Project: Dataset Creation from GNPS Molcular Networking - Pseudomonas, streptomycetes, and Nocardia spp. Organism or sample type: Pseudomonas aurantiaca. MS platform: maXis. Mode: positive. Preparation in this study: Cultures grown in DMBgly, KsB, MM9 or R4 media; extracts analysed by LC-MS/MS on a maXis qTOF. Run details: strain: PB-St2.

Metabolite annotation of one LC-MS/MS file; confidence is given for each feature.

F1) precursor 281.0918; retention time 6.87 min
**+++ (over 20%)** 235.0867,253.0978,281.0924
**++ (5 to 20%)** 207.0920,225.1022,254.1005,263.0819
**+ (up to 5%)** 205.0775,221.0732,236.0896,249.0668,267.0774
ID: C16H13N2O3+; most likely C16H12N2O3 as [M+H]+. No structure assigned.
Peak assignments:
281.0924: C16H13N2O3+ (precursor)
267.0774: C15H11N2O3+ (loss of CH2)
263.0819: C16H11N2O2+ (loss of H2O)
253.0978: C15H13N2O2+ (loss of CO)
249.0668: C15H9N2O2+ (loss of CH4O)
235.0867: C15H11N2O+ (loss of CH2O2)
225.1022: C14H13N2O+ (loss of C2O2)
207.0920: C14H11N2+ (loss of C2H2O3)
205.0775: C14H9N2+ (loss of C2H4O3)

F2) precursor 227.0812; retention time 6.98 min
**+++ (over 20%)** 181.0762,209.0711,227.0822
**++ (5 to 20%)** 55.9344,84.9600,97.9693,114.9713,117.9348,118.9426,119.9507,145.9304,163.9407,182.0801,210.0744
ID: C13H11N2O2+; most likely C13H10N2O2 as [M+H]+. No structure assigned.
Peak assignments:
227.0822: C13H11N2O2+ (precursor)
209.0711: C13H9N2O+ (loss of H2O)
181.0762: C12H9N2+ (loss of CH2O2)
Chance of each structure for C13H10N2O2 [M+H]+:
0.14 5,10-dihydrophenazine-1-carboxylic acid, O=C(O)c1cccc2c1Nc1ccccc1N2
0.86 not listed

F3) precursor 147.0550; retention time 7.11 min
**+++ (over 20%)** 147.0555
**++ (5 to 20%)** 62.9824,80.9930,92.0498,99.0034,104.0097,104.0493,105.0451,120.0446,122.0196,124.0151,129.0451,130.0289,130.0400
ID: C8H7N2O+; most likely C8H6N2O as [M+H]+. No structure assigned.
Peak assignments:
147.0555: C8H7N2O+ (precursor)
129.0451: C8H5N2+ (loss of H2O)
120.0446: C7H6NO+ (loss of HCN)
105.0451: C6H5N2+ (loss of C2H2O)
104.0493: C7H6N+ (loss of HNCO)
92.0498: C6H6N+ (loss of C2HNO)

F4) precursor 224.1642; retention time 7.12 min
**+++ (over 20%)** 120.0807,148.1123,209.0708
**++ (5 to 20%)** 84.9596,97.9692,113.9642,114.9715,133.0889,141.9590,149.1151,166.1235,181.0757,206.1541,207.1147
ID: C13H22NO2+; most likely C13H21NO2 as [M+H]+. No structure assigned.
Peak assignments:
206.1541: C13H20NO+ (loss of H2O)
166.1235: C10H16NO+ (loss of C3H6O)
148.1123: C10H14N+ (loss of C3H8O2)
120.0807: C8H10N+

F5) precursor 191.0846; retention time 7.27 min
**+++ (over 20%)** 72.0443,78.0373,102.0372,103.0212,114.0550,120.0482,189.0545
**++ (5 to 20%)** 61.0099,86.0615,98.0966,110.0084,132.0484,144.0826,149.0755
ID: C7H15N2O2S+; most likely C7H14N2O2S as [M+H]+. No structure assigned. Likely class: Carboxylic acids and derivatives.
Peak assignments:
149.0755: C5H13N2OS+ (loss of C2H2O)
132.0484: C5H10NOS+ (loss of C2H5NO)
120.0482: C4H10NOS+ (loss of C3H5NO)
114.0550: C5H8NO2+ (loss of C2H7NS)
103.0212: C4H7OS+ (loss of C3H8N2O)
102.0372: C4H8NS+ (loss of C3H7NO2)
98.0966: C6H12N+ (loss of CH3NO2S)
78.0373: C2H8NS+
72.0443: C3H6NO+
61.0099: C2H5S+
